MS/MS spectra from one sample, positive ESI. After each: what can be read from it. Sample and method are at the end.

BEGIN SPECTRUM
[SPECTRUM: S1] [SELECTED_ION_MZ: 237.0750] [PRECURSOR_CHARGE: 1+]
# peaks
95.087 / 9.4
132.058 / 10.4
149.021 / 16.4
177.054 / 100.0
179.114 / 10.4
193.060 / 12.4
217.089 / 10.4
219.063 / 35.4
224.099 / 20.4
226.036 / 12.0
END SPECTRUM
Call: Composition C12H13O5+; not identified further. Estimated probability 0.97. RT = 2.1 min.
Assigned peaks: 149.021 C8H5O3+; 177.054 C10H9O3+; 219.063 C12H11O4+

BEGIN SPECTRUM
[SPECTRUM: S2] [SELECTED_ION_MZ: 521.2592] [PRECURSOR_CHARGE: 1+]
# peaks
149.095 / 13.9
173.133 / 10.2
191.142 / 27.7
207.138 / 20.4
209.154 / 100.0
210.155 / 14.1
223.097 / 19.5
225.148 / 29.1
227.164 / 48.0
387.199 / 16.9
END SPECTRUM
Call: Ion C24H41O12+, likely [M+H]+ of C24H40O12; structure open. Class: Fatty Acyls. Estimated probability 0.94. RT = 2.2 min.
Assigned peaks: 149.095 C10H13O+; 173.133 C13H17+; 191.142 C13H19O+; 207.138 C13H19O2+; 209.154 C13H21O2+; 223.097 C12H15O4+; 225.148 C13H21O3+; 227.164 C13H23O3+; 387.199 C19H31O8+

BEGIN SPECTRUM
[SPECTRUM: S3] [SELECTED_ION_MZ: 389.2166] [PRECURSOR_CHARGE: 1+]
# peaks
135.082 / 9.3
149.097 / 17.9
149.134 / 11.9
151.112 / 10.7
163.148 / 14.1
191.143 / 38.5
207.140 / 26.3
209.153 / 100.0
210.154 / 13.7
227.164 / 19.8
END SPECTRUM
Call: Ion C19H33O8+, likely [M+H]+ of C19H32O8; structure open. Estimated probability 0.95. RT = 2.2 min.
Assigned peaks: 151.112 C10H15O+; 163.148 C12H19+; 191.143 C13H19O+; 209.153 C13H21O2+; 227.164 C13H23O3+

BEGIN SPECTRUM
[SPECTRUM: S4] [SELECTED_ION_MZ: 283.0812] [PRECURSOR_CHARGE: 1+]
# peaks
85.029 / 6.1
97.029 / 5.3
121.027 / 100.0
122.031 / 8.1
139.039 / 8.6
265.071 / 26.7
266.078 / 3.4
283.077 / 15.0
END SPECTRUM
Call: Composition C13H15O7+; not identified further. Estimated probability 1.00. RT = 2.3 min.
Assigned peaks: 85.029 C4H5O2+; 97.029 C5H5O2+; 121.027 C7H5O2+; 139.039 C7H7O3+; 265.071 C13H13O6+; 283.077 precursor

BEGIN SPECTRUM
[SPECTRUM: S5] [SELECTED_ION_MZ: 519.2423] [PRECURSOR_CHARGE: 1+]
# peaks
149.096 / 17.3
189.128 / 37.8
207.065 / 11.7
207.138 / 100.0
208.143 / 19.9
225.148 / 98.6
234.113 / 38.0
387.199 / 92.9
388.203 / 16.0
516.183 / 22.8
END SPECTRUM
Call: Ion C24H39O12+, likely [M+H]+ of C24H38O12; structure open. Estimated probability 0.90. RT = 2.3 min.
Assigned peaks: 149.096 C10H13O+; 189.128 C13H17O+; 207.065 C11H11O4+; 207.138 C13H19O2+; 225.148 C13H21O3+; 387.199 C19H31O8+

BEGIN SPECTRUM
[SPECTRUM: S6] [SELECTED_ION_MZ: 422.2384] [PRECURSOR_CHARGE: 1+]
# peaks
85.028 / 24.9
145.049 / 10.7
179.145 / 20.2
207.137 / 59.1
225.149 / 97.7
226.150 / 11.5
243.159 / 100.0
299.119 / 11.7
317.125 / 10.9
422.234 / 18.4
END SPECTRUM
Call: Ion C19H36NO9+, likely [M+NH4]+ of C19H32O9; structure open. Estimated probability 0.94. RT = 2.4 min.
Assigned peaks: 85.028 C4H5O2+; 145.049 C6H9O4+; 207.137 C13H19O2+; 225.149 C13H21O3+; 243.159 C13H23O4+; 422.234 precursor

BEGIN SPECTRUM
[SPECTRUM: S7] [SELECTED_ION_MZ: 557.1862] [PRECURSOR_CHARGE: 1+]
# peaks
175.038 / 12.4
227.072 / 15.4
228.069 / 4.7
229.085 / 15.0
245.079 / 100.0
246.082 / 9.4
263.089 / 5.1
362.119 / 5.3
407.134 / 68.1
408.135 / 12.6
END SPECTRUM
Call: Ion C25H33O14+, likely [M+H]+ of C25H32O14; structure open. Class: Coumarins and derivatives. Estimated probability 0.96. RT = 2.4 min.
Assigned peaks: 175.038 C10H7O3+; 229.085 C14H13O3+; 245.079 C14H13O4+; 263.089 C14H15O5+
Possible structures for C25H32O14 [M+H]+ (probability): CC1(C)Oc2ccc3ccc(=O)oc3c2C(OC2OCC(O)C(O)C2O)C1OC1OC(CO)C(O)C(O)C1O (in silico) 9%; CC1(C)Oc2ccc3ccc(=O)oc3c2C(O)C1OC1OC(COC2OCC(O)(CO)C2O)C(O)C(O)C1O 7%; CC(C)(OC1OC(COC2OCC(O)(CO)C2O)C(O)C(O)C1O)C1Oc2ccc3ccc(=O)oc3c2C1O 5%; none of these 79%

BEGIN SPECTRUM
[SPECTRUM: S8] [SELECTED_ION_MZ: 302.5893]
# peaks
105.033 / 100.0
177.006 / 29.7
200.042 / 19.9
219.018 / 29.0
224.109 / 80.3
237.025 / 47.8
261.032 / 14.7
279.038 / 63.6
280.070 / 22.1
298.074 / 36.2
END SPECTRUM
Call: No confident match or formula. RT = 2.4 min

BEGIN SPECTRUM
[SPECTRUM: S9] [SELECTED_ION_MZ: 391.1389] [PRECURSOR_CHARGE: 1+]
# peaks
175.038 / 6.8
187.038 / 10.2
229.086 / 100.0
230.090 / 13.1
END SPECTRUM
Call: Composition C20H23O8+; not identified further. Class: Coumarins and derivatives. Estimated probability 0.99. RT = 2.5 min.
Assigned peaks: 175.038 C10H7O3+; 187.038 C11H7O3+; 229.086 C14H13O3+

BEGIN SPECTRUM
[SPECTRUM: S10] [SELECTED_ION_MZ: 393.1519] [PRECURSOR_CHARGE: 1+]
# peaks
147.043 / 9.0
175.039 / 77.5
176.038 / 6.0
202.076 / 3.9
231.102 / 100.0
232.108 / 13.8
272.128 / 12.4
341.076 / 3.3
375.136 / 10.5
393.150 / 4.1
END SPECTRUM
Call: Composition C20H25O8+; not identified further. Class: Coumarins and derivatives. Possibly formed in the source. Estimated probability 0.96. RT = 2.9 min.
Assigned peaks: 147.043 C9H7O2+; 175.039 C10H7O3+; 231.102 C14H15O3+; 393.150 precursor

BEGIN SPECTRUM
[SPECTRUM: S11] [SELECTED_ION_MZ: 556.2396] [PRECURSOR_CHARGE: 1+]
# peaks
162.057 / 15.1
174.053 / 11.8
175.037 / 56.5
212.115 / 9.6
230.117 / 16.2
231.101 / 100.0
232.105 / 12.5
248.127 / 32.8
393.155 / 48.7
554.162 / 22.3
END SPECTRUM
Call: Composition C26H38NO12+; not identified further. Estimated probability 0.94. RT = 2.9 min.
Assigned peaks: 174.053 C10H8NO2+; 175.037 C10H7O3+; 230.117 C14H16NO2+; 231.101 C14H15O3+; 248.127 C14H18NO3+

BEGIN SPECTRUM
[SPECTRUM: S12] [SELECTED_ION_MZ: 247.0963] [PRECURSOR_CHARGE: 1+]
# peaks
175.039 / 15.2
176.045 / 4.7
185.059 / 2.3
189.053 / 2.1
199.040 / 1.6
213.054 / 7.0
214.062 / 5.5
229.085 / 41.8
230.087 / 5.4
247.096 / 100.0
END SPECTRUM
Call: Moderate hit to Marmesin, CC(C)(O)C1Cc2cc3ccc(=O)oc3cc2O1; C14H14O4 as [M+H]+. The formula is firmer than the structure. Alternative with the same formula: Aegelinol (CC1(C)Oc2cc3oc(=O)ccc3cc2CC1O). (Phenylpropanoids and polyketides > Coumarins and derivatives). RT = 3.2 min.
Assigned peaks: 175.039 C10H7O3+; 185.059 C12H9O2+; 189.053 C11H9O3+; 213.054 C13H9O3+; 229.085 C14H13O3+; 247.096 precursor

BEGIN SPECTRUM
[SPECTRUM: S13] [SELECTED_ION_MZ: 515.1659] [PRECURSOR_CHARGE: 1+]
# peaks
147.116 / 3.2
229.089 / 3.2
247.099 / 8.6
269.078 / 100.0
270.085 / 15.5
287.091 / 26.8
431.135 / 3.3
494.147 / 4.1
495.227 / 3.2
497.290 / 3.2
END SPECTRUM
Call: Composition C28H28NaO8+; not identified further. Estimated probability 0.90. RT = 3.2 min.
Assigned peaks: 287.091 C16H15O5+

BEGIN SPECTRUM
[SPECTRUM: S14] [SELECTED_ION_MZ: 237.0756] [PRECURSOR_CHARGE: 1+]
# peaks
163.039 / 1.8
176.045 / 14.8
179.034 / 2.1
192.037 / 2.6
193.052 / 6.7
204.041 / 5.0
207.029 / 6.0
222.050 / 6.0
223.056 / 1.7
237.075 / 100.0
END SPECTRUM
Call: Ion C12H13O5+, likely [M+H]+ of C12H12O5; structure open. Estimated probability 0.96. RT = 3.3 min.
Assigned peaks: 163.039 C9H7O3+; 179.034 C9H7O4+; 207.029 C10H7O5+; 237.075 precursor

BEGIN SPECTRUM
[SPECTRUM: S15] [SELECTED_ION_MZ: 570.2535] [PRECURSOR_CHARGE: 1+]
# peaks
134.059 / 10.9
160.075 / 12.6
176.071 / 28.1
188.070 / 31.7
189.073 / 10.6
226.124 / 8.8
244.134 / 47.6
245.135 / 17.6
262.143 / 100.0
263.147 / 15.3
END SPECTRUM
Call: Ion C27H40NO12+, likely [M+H]+ of C27H39NO12; structure open. Estimated probability 0.92. RT = 3.4 min.
Assigned peaks: 134.059 C8H8NO+; 160.075 C10H10NO+; 176.071 C10H10NO2+; 188.070 C11H10NO2+; 244.134 C15H18NO2+; 262.143 C15H20NO3+

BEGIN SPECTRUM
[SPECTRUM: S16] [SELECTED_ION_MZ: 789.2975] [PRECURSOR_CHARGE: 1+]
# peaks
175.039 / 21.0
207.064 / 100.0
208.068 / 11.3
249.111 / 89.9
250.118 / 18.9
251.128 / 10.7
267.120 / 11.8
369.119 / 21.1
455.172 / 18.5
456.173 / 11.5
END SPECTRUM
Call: Ion C39H49O17+, likely [M+H]+ of C39H48O17; structure open. Class: Lignan glycosides. Estimated probability 0.94. RT = 3.4 min.
Assigned peaks: 175.039 C10H7O3+; 207.064 C11H11O4+; 249.111 C14H17O4+; 251.128 C14H19O4+; 267.120 C14H19O5+; 369.119 C17H21O9+; 455.172 C18H31O13+
Possible structures for C39H48O17 [M+H]+ (probability): COc1cc(C=CC(=O)OCC2OC(OCC3C(CO)Cc4cc(OC)c(O)c(OC)c4C3c3cc(OC)c(O)c(OC)c3)C(O)C(O)C2O)cc(OC)c1O 48%; COc1cc(C=CC(=O)OCC2OC(OCC3C(Cc4cc(OC)c(O)c(OC)c4)COC3c3cc(OC)c(O)c(OC)c3)C(O)C(O)C2O)cc(OC)c1O 6%; COc1cc(C=CC(=O)OCC2OC(OCC3C(OC)Cc4cc(OC)c(O)c(OC)c4C3c3cc(OC)c(O)c(OC)c3)C(O)C(O)C2O)cc(OC)c1O 6%; none of these 40%

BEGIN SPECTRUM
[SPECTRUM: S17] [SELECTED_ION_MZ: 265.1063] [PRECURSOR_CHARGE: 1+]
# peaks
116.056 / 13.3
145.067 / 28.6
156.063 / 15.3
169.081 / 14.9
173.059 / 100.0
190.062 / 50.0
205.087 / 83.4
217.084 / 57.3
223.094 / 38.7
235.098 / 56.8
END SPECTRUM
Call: Composition C14H17O5+; not identified further. Estimated probability 0.99. RT = 3.6 min.
Assigned peaks: 173.059 C11H9O2+; 205.087 C12H13O3+; 217.084 C13H13O3+; 223.094 C12H15O4+; 235.098 C13H15O4+

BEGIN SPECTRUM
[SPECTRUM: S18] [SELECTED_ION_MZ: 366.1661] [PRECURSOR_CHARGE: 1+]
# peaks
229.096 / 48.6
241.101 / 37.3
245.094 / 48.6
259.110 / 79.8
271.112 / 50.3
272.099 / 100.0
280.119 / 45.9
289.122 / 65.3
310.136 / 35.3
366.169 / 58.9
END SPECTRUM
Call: Ion C20H25NNaO4+, likely [M+Na]+ of C20H25NO4; structure open. Class: Benzene and substituted derivatives. This ion alone may not settle the call. Estimated probability 0.92. RT = 3.7 min.
Assigned peaks: 241.101 C19H13+; 271.112 C20H15O+; 289.122 C20H17O2+; 366.169 precursor

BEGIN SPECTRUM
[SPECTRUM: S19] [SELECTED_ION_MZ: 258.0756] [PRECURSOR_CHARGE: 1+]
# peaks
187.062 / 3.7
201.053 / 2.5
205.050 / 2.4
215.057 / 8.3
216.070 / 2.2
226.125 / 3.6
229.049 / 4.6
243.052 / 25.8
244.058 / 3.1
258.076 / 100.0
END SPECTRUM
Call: Best ion formula, uncertain: C14H12NO4+. Estimated probability 0.72. RT = 3.7 min.
Assigned peaks: 201.053 C12H9O3+; 205.050 C11H9O4+; 229.049 C13H9O4+; 258.076 precursor

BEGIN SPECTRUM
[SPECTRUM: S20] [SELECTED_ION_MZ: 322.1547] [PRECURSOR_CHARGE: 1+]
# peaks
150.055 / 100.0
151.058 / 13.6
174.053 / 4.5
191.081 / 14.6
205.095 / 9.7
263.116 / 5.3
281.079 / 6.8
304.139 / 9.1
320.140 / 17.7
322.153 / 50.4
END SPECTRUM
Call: Ion C19H20N3O2+, likely [M+H]+ of C19H19N3O2; structure open. Estimated probability 0.92. RT = 4.1 min.
Assigned peaks: 150.055 C8H8NO2+; 174.053 C10H8NO2+; 191.081 C10H11N2O2+; 205.095 C11H13N2O2+; 263.116 C17H15N2O+; 322.153 precursor

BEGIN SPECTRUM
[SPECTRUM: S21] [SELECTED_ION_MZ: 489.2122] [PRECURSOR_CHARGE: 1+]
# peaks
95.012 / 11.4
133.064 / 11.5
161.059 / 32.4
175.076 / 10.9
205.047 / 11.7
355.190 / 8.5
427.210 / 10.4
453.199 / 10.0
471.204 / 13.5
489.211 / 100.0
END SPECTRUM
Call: Ion C26H33O9+, likely [M+H]+ of C26H32O9; structure open. Estimated probability 0.93. RT = 4.3 min.
Assigned peaks: 95.012 C5H3O2+; 133.064 C9H9O+; 161.059 C10H9O2+; 175.076 C11H11O2+; 205.047 C11H9O4+; 355.190 C22H27O4+; 427.210 C25H31O6+; 489.211 precursor

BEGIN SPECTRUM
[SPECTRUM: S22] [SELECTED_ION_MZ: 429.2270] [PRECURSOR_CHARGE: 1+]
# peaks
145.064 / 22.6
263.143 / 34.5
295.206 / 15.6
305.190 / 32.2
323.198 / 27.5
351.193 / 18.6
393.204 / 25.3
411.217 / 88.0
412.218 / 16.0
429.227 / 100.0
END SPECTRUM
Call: Composition C25H33O6+; not identified further. Estimated probability 0.99. RT = 4.6 min.
Assigned peaks: 145.064 C10H9O+; 263.143 C19H19O+; 295.206 C21H27O+; 305.190 C22H25O+; 323.198 C22H27O2+; 351.193 C23H27O3+; 393.204 C25H29O4+; 411.217 C25H31O5+; 429.227 precursor

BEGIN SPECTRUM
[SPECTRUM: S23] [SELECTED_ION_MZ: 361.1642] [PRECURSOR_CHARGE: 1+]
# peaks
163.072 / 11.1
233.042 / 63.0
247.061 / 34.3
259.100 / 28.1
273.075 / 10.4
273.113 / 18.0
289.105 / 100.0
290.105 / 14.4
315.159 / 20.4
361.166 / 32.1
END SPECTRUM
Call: Ion C20H25O6+, likely [M+H]+ of C20H24O6; structure open. Estimated probability 0.92. RT = 5.0 min.
Assigned peaks: 233.042 C12H9O5+; 247.061 C13H11O5+; 273.075 C15H13O5+; 273.113 C16H17O4+; 289.105 C16H17O5+; 315.159 C19H23O4+; 361.166 precursor

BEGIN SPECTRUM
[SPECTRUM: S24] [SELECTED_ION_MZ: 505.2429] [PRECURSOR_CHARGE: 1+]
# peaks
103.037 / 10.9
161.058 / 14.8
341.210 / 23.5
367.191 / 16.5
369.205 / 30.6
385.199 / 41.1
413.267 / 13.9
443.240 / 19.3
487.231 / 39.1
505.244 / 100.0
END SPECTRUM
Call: Ion C27H37O9+, likely [M+H]+ of C27H36O9; structure open. Estimated probability 0.95. RT = 5.1 min.
Assigned peaks: 103.037 C4H7O3+; 161.058 C10H9O2+; 341.210 C22H29O3+; 367.191 C23H27O4+; 369.205 C23H29O4+; 385.199 C23H29O5+; 443.240 C26H35O6+; 487.231 C27H35O8+; 505.244 precursor

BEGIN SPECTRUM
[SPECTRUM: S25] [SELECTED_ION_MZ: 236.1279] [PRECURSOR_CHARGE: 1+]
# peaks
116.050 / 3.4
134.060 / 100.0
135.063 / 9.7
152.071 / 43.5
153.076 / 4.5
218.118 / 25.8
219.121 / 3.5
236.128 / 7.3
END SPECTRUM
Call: Ion C13H18NO3+, likely [M+H]+ of C13H17NO3; structure open. Class: Benzene and substituted derivatives. Estimated probability 1.00. RT = 5.1 min.
Assigned peaks: 134.060 C8H8NO+; 152.071 C8H10NO2+; 218.118 C13H16NO2+; 236.128 precursor
Possible structures for C13H17NO3 [M+H]+ (probability): 2-[methyl(pentanoyl)amino]benzoic acid, CCCCC(=O)N(C)c1ccccc1C(=O)O 8%; 2-[methyl(3-methylbutanoyl)amino]benzoic acid, CC(C)CC(=O)N(C)c1ccccc1C(=O)O 7%; none of these 85%

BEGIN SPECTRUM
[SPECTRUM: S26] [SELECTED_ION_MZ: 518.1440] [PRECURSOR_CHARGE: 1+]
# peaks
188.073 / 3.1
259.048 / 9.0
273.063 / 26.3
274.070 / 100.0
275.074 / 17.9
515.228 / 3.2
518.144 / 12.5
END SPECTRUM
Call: Ion C28H24NO9+, likely [M+H]+ of C28H23NO9; structure open. Class: Quinolines and derivatives. Estimated probability 0.96. RT = 5.2 min.
Assigned peaks: 274.070 C14H12NO5+; 518.144 precursor
Possible structures for C28H23NO9 [M+H]+ (probability): COc1cc(O)c2c(=O)c3ccc(O)c(OC4c5c(ccc6ccc(=O)oc56)OC(C)(C)C4O)c3[nH]c2c1 25%; Cn1c2cc(O)cc(O)c2c(=O)c2ccc(O)c(OC3c4c(ccc5ccc(=O)oc45)OC(C)(C)C3O)c21 (in silico) 3%; none of these 72%

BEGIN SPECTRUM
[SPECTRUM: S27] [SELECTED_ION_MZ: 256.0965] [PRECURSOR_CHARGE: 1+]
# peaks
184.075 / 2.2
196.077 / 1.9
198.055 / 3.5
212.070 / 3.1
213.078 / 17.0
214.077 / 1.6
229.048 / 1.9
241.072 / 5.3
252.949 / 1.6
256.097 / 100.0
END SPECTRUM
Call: Ion C15H14NO3+, likely [M+H]+ of C15H13NO3; structure open. Estimated probability 0.94. RT = 5.6 min.
Assigned peaks: 184.075 C12H10NO+; 198.055 C12H8NO2+; 212.070 C13H10NO2+; 256.097 precursor

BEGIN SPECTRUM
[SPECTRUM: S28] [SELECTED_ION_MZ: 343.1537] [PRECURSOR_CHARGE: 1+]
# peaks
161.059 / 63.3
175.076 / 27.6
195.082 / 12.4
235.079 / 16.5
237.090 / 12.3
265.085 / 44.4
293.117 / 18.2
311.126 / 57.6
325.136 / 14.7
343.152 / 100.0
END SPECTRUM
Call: Composition C20H23O5+; not identified further. Estimated probability 0.96. RT = 5.7 min.
Assigned peaks: 161.059 C10H9O2+; 175.076 C11H11O2+; 237.090 C16H13O2+; 265.085 C17H13O3+; 293.117 C19H17O3+; 311.126 C19H19O4+; 343.152 precursor

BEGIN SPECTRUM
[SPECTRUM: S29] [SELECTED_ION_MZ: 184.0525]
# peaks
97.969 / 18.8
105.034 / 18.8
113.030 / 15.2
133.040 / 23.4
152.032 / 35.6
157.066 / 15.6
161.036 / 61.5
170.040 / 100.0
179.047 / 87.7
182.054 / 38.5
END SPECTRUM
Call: No annotation. RT = 5.7 min

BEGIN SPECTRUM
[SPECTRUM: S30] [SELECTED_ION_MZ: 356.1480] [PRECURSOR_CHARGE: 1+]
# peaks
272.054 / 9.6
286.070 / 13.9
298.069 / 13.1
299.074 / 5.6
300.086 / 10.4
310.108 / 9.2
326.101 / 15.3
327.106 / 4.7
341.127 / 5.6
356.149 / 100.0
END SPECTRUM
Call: Ion C20H22NO5+, likely [M+H]+ of C20H21NO5; structure open. Class: Quinolines and derivatives. Estimated probability 0.93. RT = 6.5 min.
Assigned peaks: 272.054 C14H10NO5+; 286.070 C15H12NO5+; 298.069 C16H12NO5+; 300.086 C16H14NO5+; 310.108 C18H16NO4+; 326.101 C18H16NO5+; 356.149 precursor

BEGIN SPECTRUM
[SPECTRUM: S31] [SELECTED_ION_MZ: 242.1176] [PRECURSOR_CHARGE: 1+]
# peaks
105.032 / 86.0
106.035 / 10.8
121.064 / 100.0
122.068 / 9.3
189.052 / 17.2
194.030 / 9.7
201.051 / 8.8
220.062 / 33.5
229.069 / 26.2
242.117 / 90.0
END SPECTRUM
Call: Composition C15H16NO2+; not identified further. Estimated probability 1.00. RT = 6.6 min.
Assigned peaks: 105.032 C7H5O+; 121.064 C8H9O+; 242.117 precursor

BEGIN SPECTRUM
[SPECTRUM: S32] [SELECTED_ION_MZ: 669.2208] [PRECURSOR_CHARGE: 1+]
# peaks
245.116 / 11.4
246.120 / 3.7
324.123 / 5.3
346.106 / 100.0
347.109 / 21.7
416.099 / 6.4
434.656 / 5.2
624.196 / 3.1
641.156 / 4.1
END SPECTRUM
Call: Composition C38H34N2NaO8+; not identified further. Estimated probability 0.94. RT = 6.6 min.
Assigned peaks: 245.116 C15H17O3+; 324.123 C19H18NO4+

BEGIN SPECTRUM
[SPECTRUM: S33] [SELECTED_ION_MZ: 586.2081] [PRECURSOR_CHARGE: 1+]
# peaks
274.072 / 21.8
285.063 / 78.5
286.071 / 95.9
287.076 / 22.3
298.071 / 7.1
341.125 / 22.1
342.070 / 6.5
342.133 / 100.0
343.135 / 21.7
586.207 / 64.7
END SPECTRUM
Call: Ion C33H32NO9+, likely [M+H]+ of C33H31NO9; structure open. Class: Quinolines and derivatives. Estimated probability 0.94. RT = 6.8 min.
Assigned peaks: 274.072 C14H12NO5+; 286.071 C15H12NO5+; 298.071 C16H12NO5+; 342.133 C19H20NO5+; 586.207 precursor

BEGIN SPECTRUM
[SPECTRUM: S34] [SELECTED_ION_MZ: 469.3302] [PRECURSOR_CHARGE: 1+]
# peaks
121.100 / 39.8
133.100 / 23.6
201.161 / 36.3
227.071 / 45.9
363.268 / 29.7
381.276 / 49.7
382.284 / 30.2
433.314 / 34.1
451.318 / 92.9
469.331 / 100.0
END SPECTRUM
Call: Composition C30H45O4+; not identified further. Estimated probability 0.99. RT = 7.3 min.
Assigned peaks: 121.100 C9H13+; 133.100 C10H13+; 201.161 C15H21+; 227.071 C14H11O3+; 363.268 C26H35O+; 381.276 C26H37O2+; 451.318 C30H43O3+; 469.331 precursor

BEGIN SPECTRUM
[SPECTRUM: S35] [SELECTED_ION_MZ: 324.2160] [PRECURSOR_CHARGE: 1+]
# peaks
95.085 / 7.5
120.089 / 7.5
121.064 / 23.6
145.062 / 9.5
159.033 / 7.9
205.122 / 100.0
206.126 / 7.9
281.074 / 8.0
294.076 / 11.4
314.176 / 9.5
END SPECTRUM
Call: Composition C18H30NO4+; not identified further. Estimated probability 0.92. RT = 7.3 min.
Assigned peaks: 95.085 C7H11+; 121.064 C8H9O+; 205.122 C13H17O2+

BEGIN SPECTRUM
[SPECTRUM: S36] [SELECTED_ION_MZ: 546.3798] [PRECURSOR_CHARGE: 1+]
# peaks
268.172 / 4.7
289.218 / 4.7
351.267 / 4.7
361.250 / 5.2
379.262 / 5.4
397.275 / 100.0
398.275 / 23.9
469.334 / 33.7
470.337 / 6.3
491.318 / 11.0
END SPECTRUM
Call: Composition C32H52NO6+; not identified further. Estimated probability 0.97. RT = 7.6 min.
Assigned peaks: 268.172 C11H26NO6+; 351.267 C25H35O+

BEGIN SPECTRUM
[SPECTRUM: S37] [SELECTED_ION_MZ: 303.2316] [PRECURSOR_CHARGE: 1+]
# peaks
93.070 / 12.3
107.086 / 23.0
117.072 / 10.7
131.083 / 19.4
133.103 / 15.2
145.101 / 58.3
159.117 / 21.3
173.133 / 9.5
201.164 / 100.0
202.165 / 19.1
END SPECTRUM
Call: Composition C20H31O2+; not identified further. Estimated probability 0.96. RT = 7.9 min.
Assigned peaks: 93.070 C7H9+; 107.086 C8H11+; 145.101 C11H13+; 159.117 C12H15+; 173.133 C13H17+; 201.164 C15H21+

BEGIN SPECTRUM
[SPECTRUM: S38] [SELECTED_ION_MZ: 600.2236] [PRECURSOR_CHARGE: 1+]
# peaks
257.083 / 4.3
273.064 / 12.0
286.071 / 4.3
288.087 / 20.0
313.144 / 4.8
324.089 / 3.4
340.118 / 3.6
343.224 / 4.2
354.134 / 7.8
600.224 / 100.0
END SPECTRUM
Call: Ion C34H34NO9+, likely [M+H]+ of C34H33NO9; structure open. Class: Quinolines and derivatives. Estimated probability 0.96. RT = 7.9 min.
Assigned peaks: 286.071 C15H12NO5+; 288.087 C15H14NO5+; 313.144 C19H21O4+; 340.118 C19H18NO5+; 354.134 C20H20NO5+; 600.224 precursor
Possible structures for C34H33NO9 [M+H]+ (probability): C=CC(C)(C)c1c2c(c(O)c3ccc(=O)oc13)C(c1c(OC)cc(O)c3c(=O)c4ccc(O)c(OC)c4[nH]c13)CC(C)(C)O2 (in silico) 14%; none of these 86%

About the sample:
Organism: Citrus sinensis
MS platform: maXis 4G
Preparation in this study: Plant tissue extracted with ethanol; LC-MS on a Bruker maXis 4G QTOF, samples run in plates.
Run details: genotype: rootstock: Swingle; material: Roots; strain: Valencia; hlb disease rating: 5; health: Sick
Title: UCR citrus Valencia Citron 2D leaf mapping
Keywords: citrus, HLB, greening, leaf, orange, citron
